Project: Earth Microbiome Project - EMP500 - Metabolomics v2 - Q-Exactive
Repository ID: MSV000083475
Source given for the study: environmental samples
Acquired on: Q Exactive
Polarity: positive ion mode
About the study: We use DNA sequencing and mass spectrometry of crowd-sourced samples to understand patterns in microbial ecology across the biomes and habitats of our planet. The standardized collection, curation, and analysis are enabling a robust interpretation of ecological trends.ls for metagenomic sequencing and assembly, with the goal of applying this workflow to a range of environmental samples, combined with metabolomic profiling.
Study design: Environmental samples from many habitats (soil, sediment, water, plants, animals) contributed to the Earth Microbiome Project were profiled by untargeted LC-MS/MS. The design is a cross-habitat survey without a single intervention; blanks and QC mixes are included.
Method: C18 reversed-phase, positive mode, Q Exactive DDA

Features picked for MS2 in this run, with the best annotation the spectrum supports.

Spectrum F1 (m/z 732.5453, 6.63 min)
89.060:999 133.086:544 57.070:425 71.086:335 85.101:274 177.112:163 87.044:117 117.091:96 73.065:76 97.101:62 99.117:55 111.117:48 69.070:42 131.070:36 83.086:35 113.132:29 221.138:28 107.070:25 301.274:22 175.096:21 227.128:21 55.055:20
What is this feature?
C36H78NO13+; most likely C36H74O13 as [M+NH4]+. No structure assigned. Class: Organooxygen compounds.
Fragment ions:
m/z 57.070 C4H9+
m/z 69.070 C5H9+
m/z 71.086 C5H11+
m/z 73.065 C4H9O+
m/z 85.101 C6H13+
m/z 87.044 C4H7O2+
m/z 89.060 C4H9O2+
m/z 97.101 C7H13+
m/z 99.117 C7H15+
m/z 111.117 C8H15+
m/z 117.091 C6H13O2+
m/z 133.086 C6H13O3+
m/z 177.112 C8H17O4+
Candidates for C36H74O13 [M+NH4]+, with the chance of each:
CCCCCCCCCCCCOCCOCCOCCOCCOCCOCCOCCOCCOCCOCCOCCOCCO 0.46
none of these 0.54

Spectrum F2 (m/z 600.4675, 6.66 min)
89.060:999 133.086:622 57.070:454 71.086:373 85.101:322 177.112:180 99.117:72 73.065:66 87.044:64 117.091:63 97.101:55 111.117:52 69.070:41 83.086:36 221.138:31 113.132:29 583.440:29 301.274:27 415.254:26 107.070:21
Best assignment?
[M+NH4]+, C30H62O10, CCCCCCCCCCCCOCCOCCOCCOCCOCCOCCOCCOCCOCCO, Polidocanol [level 2] Branching and double-bond position are not determined by this spectrum. (Organic oxygen compounds > Organooxygen compounds).
Fragment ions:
m/z 57.070 C4H9+
m/z 69.070 C5H9+
m/z 71.086 C5H11+
m/z 73.065 C4H9O+
m/z 83.086 C6H11+
m/z 85.101 C6H13+
m/z 87.044 C4H7O2+
m/z 89.060 C4H9O2+
m/z 97.101 C7H13+
m/z 99.117 C7H15+
m/z 107.070 C4H11O3+
m/z 111.117 C8H15+
m/z 113.132 C8H17+
m/z 117.091 C6H13O2+
m/z 133.086 C6H13O3+
m/z 177.112 C8H17O4+
m/z 221.138 C10H21O5+
m/z 301.274 C18H37O3+
m/z 415.254 C18H39O10+
m/z 583.440 C30H63O10+

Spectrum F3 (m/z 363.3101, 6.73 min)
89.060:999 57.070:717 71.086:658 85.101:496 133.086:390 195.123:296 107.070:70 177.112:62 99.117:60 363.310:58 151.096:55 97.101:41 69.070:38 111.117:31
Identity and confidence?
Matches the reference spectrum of 3,6,9,12-Tetraoxatetracosan-1-ol. Formula C20H42O5, ion [M+H]+, structure O(CCOCCCCCCCCCCCC)CCOCCOCCO. Branching and double-bond position are not determined by this spectrum.
Fragment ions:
m/z 57.070 C4H9+
m/z 69.070 C5H9+
m/z 71.086 C5H11+
m/z 85.101 C6H13+
m/z 97.101 C7H13+
m/z 99.117 C7H15+
m/z 107.070 C4H11O3+
m/z 111.117 C8H15+
m/z 151.096 C6H15O4+
m/z 195.123 C8H19O5+
m/z 363.310 C20H43O5+ (precursor)

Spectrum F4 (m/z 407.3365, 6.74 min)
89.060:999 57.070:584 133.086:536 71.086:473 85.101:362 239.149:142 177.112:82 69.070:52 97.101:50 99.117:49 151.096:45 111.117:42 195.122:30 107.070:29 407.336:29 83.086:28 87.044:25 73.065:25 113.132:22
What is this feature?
C22H46O6, seen as [M+H]+. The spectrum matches Laureth-5, CCCCCCCCCCCCOCCOCCOCCOCCOCCO (MSI level 2). The spectrum does not place double bonds or branches.
Fragment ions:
m/z 57.070 C4H9+
m/z 69.070 C5H9+
m/z 71.086 C5H11+
m/z 73.065 C4H9O+
m/z 83.086 C6H11+
m/z 85.101 C6H13+
m/z 87.044 C4H7O2+
m/z 97.101 C7H13+
m/z 99.117 C7H15+
m/z 111.117 C8H15+
m/z 113.132 C8H17+
m/z 151.096 C6H15O4+
m/z 195.122 C8H19O5+
m/z 239.149 C10H23O6+
m/z 407.336 C22H47O6+ (precursor)

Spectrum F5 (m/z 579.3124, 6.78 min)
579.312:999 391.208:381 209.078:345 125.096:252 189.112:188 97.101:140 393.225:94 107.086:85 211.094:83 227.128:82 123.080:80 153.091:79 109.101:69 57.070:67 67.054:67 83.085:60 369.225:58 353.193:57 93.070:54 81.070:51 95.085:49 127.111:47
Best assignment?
Precursor ion composition C23H47F3N4O7P+; no structure assigned.
Fragment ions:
m/z 57.070 C4H9+
m/z 67.054 C5H7+
m/z 81.070 C6H9+
m/z 83.085 C6H11+
m/z 93.070 C7H9+
m/z 95.085 C7H11+
m/z 97.101 C7H13+
m/z 107.086 C8H11+
m/z 109.101 C8H13+
m/z 123.080 C8H11O+
m/z 127.111 C8H15O+
m/z 153.091 C9H13O2+
m/z 189.112 C9H17O4+
m/z 209.078 C9H12F3O2+
m/z 211.094 C9H14F3O2+
m/z 579.312 C23H47F3N4O7P+ (precursor)

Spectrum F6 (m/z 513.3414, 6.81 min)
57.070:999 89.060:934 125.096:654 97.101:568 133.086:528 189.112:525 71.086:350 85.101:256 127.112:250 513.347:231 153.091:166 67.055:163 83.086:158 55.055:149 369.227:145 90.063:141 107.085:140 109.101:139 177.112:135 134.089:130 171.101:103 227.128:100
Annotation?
Composition C28H49O8+; not identified further. Another ion of the same compound would help confirm this.
Fragment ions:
m/z 55.055 C4H7+
m/z 57.070 C4H9+
m/z 67.055 C5H7+
m/z 71.086 C5H11+
m/z 83.086 C6H11+
m/z 85.101 C6H13+
m/z 97.101 C7H13+
m/z 107.085 C8H11+
m/z 109.101 C8H13+
m/z 127.112 C8H15O+
m/z 153.091 C9H13O2+
m/z 171.101 C9H15O3+
m/z 189.112 C9H17O4+
m/z 227.128 C12H19O4+
m/z 369.227 C20H33O6+
m/z 513.347 C28H49O8+ (precursor)

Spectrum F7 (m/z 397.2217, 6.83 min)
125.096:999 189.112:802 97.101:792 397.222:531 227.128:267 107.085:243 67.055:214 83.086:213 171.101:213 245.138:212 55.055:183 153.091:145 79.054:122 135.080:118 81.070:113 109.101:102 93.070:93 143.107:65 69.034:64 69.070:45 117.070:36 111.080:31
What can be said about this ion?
Composition C21H33O7+; not identified further. Another ion of the same compound would help confirm this.
Fragment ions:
m/z 55.055 C4H7+
m/z 67.055 C5H7+
m/z 69.034 C4H5O+
m/z 69.070 C5H9+
m/z 79.054 C6H7+
m/z 81.070 C6H9+
m/z 83.086 C6H11+
m/z 93.070 C7H9+
m/z 97.101 C7H13+
m/z 107.085 C8H11+
m/z 109.101 C8H13+
m/z 135.080 C9H11O+
m/z 143.107 C8H15O2+
m/z 153.091 C9H13O2+
m/z 171.101 C9H15O3+
m/z 189.112 C9H17O4+
m/z 227.128 C12H19O4+
m/z 245.138 C12H21O5+
m/z 397.222 C21H33O7+ (precursor)

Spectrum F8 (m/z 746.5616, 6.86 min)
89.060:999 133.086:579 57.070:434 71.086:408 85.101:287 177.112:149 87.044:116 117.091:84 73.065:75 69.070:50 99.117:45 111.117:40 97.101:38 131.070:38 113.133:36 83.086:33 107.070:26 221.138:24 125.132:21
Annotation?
C37H80NO13+; most likely C37H76O13 as [M+NH4]+. No structure assigned. Class: Organooxygen compounds.
Fragment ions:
m/z 57.070 C4H9+
m/z 69.070 C5H9+
m/z 71.086 C5H11+
m/z 73.065 C4H9O+
m/z 85.101 C6H13+
m/z 87.044 C4H7O2+
m/z 89.060 C4H9O2+
m/z 99.117 C7H15+
m/z 111.117 C8H15+
m/z 117.091 C6H13O2+
m/z 133.086 C6H13O3+
m/z 177.112 C8H17O4+
Candidates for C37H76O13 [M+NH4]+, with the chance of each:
CCCCCCCCCCCCCOCCOCCOCCOCCOCCOCCOCCOCCOCCOCCOCCOCCO 0.30
CC(C)CCCCCCCCCCOCCOCCOCCOCCOCCOCCOCCOCCOCCOCCOCCOCCO 0.06
none of these 0.64

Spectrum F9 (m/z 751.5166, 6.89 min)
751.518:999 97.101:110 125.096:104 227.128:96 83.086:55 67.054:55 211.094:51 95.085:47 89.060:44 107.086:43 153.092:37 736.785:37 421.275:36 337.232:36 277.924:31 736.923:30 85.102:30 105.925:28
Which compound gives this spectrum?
C37H76NaO13+; most likely C37H76O13 as [M+Na]+. No structure assigned. Class: Organooxygen compounds. Another ion of the same compound would help confirm this.
Fragment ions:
m/z 67.054 C5H7+
m/z 83.086 C6H11+
m/z 85.102 C6H13+
m/z 89.060 C4H9O2+
m/z 95.085 C7H11+
m/z 97.101 C7H13+
m/z 107.086 C8H11+
m/z 227.128 C12H19O4+
m/z 751.518 C37H76NaO13+ (precursor)

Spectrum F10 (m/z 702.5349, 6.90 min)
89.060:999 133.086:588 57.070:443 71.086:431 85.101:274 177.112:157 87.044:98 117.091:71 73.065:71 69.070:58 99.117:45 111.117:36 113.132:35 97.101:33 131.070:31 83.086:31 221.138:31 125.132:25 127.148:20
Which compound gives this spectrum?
C35H76NO12+; most likely C35H72O12 as [M+NH4]+. No structure assigned.
Fragment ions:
m/z 57.070 C4H9+
m/z 69.070 C5H9+
m/z 71.086 C5H11+
m/z 73.065 C4H9O+
m/z 85.101 C6H13+
m/z 87.044 C4H7O2+
m/z 89.060 C4H9O2+
m/z 99.117 C7H15+
m/z 117.091 C6H13O2+
m/z 133.086 C6H13O3+
m/z 177.112 C8H17O4+
Candidates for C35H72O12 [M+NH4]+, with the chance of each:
CCCCCCCCCCCCCOCCOCCOCCOCCOCCOCCOCCOCCOCCOCCOCCO 0.30
CC(C)CCCCCCCCCCOCCOCCOCCOCCOCCOCCOCCOCCOCCOCCOCCO 0.08
none of these 0.62

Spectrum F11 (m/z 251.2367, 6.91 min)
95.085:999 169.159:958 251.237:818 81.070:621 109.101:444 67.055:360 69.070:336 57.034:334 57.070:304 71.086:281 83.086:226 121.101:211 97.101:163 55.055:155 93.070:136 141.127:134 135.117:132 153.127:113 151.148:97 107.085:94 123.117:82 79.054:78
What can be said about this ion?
Composition C17H31O+; not identified further. Class: Organooxygen compounds.
Fragment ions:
m/z 55.055 C4H7+
m/z 57.034 C3H5O+
m/z 57.070 C4H9+
m/z 67.055 C5H7+
m/z 69.070 C5H9+
m/z 71.086 C5H11+
m/z 79.054 C6H7+
m/z 81.070 C6H9+
m/z 83.086 C6H11+
m/z 93.070 C7H9+
m/z 95.085 C7H11+
m/z 97.101 C7H13+
m/z 107.085 C8H11+
m/z 109.101 C8H13+
m/z 121.101 C9H13+
m/z 123.117 C9H15+
m/z 135.117 C10H15+
m/z 141.127 C9H17O+
m/z 151.148 C11H19+
m/z 153.127 C10H17O+
m/z 169.159 C11H21O+
m/z 251.237 C17H31O+ (precursor)

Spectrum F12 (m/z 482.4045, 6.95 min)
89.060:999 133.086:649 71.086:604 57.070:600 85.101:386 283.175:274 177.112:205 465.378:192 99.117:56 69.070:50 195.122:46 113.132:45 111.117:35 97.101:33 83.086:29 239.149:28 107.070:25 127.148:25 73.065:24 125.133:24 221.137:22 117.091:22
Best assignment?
C25H56NO7+; most likely C25H52O7 as [M+NH4]+. No structure assigned. Class: Organooxygen compounds.
Fragment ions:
m/z 57.070 C4H9+
m/z 69.070 C5H9+
m/z 71.086 C5H11+
m/z 85.101 C6H13+
m/z 99.117 C7H15+
m/z 113.132 C8H17+
m/z 195.122 C8H19O5+
m/z 283.175 C12H27O7+
m/z 465.378 C25H53O7+
Candidates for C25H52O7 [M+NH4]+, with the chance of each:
CCCCCCCCCCCCCOCCOCCOCCOCCOCCOCCO 0.30
CC(C)CCCCCCCCCCOCCOCCOCCOCCOCCOCCO 0.10
none of these 0.60

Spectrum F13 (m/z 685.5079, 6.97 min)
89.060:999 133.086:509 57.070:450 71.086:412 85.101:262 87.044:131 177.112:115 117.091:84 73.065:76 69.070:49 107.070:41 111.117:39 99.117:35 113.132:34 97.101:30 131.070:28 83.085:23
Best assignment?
Composition C35H73O12+; not identified further. Class: Organooxygen compounds.
Fragment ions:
m/z 57.070 C4H9+
m/z 69.070 C5H9+
m/z 71.086 C5H11+
m/z 73.065 C4H9O+
m/z 85.101 C6H13+
m/z 87.044 C4H7O2+
m/z 89.060 C4H9O2+
m/z 107.070 C4H11O3+
m/z 117.091 C6H13O2+
m/z 133.086 C6H13O3+
m/z 177.112 C8H17O4+

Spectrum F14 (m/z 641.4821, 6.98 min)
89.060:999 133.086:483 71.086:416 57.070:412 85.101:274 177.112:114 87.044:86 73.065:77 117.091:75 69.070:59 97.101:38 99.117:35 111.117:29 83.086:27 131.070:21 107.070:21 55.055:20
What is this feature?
Composition C33H69O11+; not identified further. Class: Organooxygen compounds.
Fragment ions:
m/z 57.070 C4H9+
m/z 69.070 C5H9+
m/z 71.086 C5H11+
m/z 73.065 C4H9O+
m/z 85.101 C6H13+
m/z 87.044 C4H7O2+
m/z 89.060 C4H9O2+
m/z 117.091 C6H13O2+
m/z 133.086 C6H13O3+
m/z 177.112 C8H17O4+

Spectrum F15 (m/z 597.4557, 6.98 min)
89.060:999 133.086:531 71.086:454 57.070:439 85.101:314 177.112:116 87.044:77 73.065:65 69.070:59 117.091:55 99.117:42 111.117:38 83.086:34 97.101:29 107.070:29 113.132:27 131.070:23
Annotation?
Composition C31H65O10+; not identified further.
Fragment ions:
m/z 57.070 C4H9+
m/z 69.070 C5H9+
m/z 71.086 C5H11+
m/z 73.065 C4H9O+
m/z 85.101 C6H13+
m/z 87.044 C4H7O2+
m/z 89.060 C4H9O2+
m/z 99.117 C7H15+
m/z 117.091 C6H13O2+
m/z 133.086 C6H13O3+
m/z 177.112 C8H17O4+

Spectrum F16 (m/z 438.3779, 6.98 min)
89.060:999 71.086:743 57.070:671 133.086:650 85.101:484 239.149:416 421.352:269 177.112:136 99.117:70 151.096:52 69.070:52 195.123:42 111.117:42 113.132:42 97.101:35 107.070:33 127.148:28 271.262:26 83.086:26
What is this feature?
C23H52NO6+; most likely C23H48O6 as [M+NH4]+. No structure assigned. Class: Organooxygen compounds.
Fragment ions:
m/z 57.070 C4H9+
m/z 69.070 C5H9+
m/z 71.086 C5H11+
m/z 85.101 C6H13+
m/z 99.117 C7H15+
m/z 111.117 C8H15+
m/z 113.132 C8H17+
m/z 151.096 C6H15O4+
m/z 195.123 C8H19O5+
m/z 239.149 C10H23O6+
m/z 421.352 C23H49O6+
Candidates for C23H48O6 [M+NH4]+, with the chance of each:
2-[2-[2-[2-(2-tridecoxyethoxy)ethoxy]ethoxy]ethoxy]ethanol, CCCCCCCCCCCCCOCCOCCOCCOCCOCCO 0.30
none of these 0.70

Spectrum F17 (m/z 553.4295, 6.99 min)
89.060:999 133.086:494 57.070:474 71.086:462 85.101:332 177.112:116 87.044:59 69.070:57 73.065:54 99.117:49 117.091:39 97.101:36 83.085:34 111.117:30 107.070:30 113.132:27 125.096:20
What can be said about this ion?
Composition C29H61O9+; not identified further.
Fragment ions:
m/z 57.070 C4H9+
m/z 69.070 C5H9+
m/z 71.086 C5H11+
m/z 73.065 C4H9O+
m/z 85.101 C6H13+
m/z 87.044 C4H7O2+
m/z 89.060 C4H9O2+
m/z 99.117 C7H15+
m/z 133.086 C6H13O3+
m/z 177.112 C8H17O4+

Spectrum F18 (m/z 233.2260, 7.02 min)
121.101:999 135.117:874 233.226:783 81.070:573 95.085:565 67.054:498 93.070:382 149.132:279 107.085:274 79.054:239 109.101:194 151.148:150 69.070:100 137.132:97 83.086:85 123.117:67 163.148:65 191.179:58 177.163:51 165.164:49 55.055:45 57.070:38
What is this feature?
Composition C17H29+; not identified further.
Fragment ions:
m/z 55.055 C4H7+
m/z 67.054 C5H7+
m/z 69.070 C5H9+
m/z 79.054 C6H7+
m/z 81.070 C6H9+
m/z 83.086 C6H11+
m/z 93.070 C7H9+
m/z 95.085 C7H11+
m/z 107.085 C8H11+
m/z 109.101 C8H13+
m/z 121.101 C9H13+
m/z 123.117 C9H15+
m/z 135.117 C10H15+
m/z 137.132 C10H17+
m/z 149.132 C11H17+
m/z 151.148 C11H19+
m/z 163.148 C12H19+
m/z 165.164 C12H21+
m/z 177.163 C13H21+
m/z 191.179 C14H23+
m/z 233.226 C17H29+ (precursor)

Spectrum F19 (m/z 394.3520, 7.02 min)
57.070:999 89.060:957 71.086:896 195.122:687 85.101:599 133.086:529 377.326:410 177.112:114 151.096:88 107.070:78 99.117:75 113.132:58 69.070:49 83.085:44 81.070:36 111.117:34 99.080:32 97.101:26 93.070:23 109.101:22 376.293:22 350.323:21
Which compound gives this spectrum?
C21H48NO5+; most likely C21H44O5 as [M+NH4]+. No structure assigned. Class: Organooxygen compounds.
Fragment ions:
m/z 57.070 C4H9+
m/z 69.070 C5H9+
m/z 71.086 C5H11+
m/z 83.085 C6H11+
m/z 85.101 C6H13+
m/z 99.117 C7H15+
m/z 107.070 C4H11O3+
m/z 113.132 C8H17+
m/z 151.096 C6H15O4+
m/z 195.122 C8H19O5+
m/z 377.326 C21H45O5+
Candidates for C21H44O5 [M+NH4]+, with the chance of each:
2-[2-[2-(2-tridecoxyethoxy)ethoxy]ethoxy]ethanol, CCCCCCCCCCCCCOCCOCCOCCOCCO 0.30
2-[2-[2-[2-(11-methyldodecoxy)ethoxy]ethoxy]ethoxy]ethanol, CC(C)CCCCCCCCCCOCCOCCOCCOCCO 0.05
none of these 0.65

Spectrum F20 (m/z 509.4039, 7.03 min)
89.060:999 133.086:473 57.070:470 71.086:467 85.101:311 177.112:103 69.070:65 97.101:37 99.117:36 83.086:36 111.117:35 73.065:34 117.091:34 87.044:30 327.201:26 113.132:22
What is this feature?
Composition C27H57O8+; not identified further.
Fragment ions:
m/z 57.070 C4H9+
m/z 69.070 C5H9+
m/z 71.086 C5H11+
m/z 85.101 C6H13+

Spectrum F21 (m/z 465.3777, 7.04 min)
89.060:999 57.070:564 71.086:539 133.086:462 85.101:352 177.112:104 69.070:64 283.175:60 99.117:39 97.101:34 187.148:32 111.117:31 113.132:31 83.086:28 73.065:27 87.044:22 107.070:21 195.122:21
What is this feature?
C25H53O7+; most likely C25H52O7 as [M+H]+. No structure assigned. Class: Organooxygen compounds.
Fragment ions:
m/z 57.070 C4H9+
m/z 69.070 C5H9+
m/z 71.086 C5H11+
m/z 85.101 C6H13+
m/z 283.175 C12H27O7+
Candidates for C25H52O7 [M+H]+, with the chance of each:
CCCCCCCCCCCCCOCCOCCOCCOCCOCCOCCO 0.30
CC(C)CCCCCCCCCCOCCOCCOCCOCCOCCOCCO 0.12
none of these 0.58

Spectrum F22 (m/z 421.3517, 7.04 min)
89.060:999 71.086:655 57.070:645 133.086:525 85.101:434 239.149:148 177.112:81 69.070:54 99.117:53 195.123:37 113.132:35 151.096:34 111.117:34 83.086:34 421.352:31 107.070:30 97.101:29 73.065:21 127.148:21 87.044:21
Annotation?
C23H49O6+; most likely C23H48O6 as [M+H]+. No structure assigned. Class: Organooxygen compounds.
Fragment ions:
m/z 57.070 C4H9+
m/z 69.070 C5H9+
m/z 71.086 C5H11+
m/z 85.101 C6H13+
m/z 99.117 C7H15+
m/z 239.149 C10H23O6+
m/z 421.352 C23H49O6+ (precursor)
Candidates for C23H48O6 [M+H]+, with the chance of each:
2-[2-[2-[2-(2-tridecoxyethoxy)ethoxy]ethoxy]ethoxy]ethanol, CCCCCCCCCCCCCOCCOCCOCCOCCOCCO 0.48
none of these 0.52

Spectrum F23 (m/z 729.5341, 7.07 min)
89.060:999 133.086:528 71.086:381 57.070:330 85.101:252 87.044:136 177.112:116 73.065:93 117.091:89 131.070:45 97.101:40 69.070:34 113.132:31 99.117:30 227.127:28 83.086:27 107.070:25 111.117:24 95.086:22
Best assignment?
Composition C37H77O13+; not identified further. Class: Organooxygen compounds.
Fragment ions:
m/z 57.070 C4H9+
m/z 71.086 C5H11+
m/z 73.065 C4H9O+
m/z 85.101 C6H13+
m/z 87.044 C4H7O2+
m/z 89.060 C4H9O2+
m/z 117.091 C6H13O2+
m/z 131.070 C6H11O3+
m/z 133.086 C6H13O3+
m/z 177.112 C8H17O4+

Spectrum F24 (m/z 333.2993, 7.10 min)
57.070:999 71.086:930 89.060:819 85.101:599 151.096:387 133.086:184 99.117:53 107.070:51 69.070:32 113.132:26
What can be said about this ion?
Composition C19H41O4+; not identified further. Class: Organooxygen compounds.
Fragment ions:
m/z 57.070 C4H9+
m/z 71.086 C5H11+
m/z 85.101 C6H13+
m/z 99.117 C7H15+
m/z 107.070 C4H11O3+
m/z 151.096 C6H15O4+

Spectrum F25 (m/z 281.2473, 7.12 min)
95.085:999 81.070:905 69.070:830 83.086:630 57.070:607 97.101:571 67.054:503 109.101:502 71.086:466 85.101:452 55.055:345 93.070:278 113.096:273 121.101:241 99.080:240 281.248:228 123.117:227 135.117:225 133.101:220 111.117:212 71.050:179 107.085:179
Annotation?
Composition C18H33O2+; not identified further. Class: Fatty Acyls.
Fragment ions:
m/z 55.055 C4H7+
m/z 57.070 C4H9+
m/z 67.054 C5H7+
m/z 69.070 C5H9+
m/z 71.050 C4H7O+
m/z 71.086 C5H11+
m/z 81.070 C6H9+
m/z 83.086 C6H11+
m/z 85.101 C6H13+
m/z 93.070 C7H9+
m/z 95.085 C7H11+
m/z 97.101 C7H13+
m/z 99.080 C6H11O+
m/z 107.085 C8H11+
m/z 109.101 C8H13+
m/z 111.117 C8H15+
m/z 113.096 C7H13O+
m/z 121.101 C9H13+
m/z 123.117 C9H15+
m/z 133.101 C10H13+
m/z 135.117 C10H15+
m/z 281.248 C18H33O2+ (precursor)
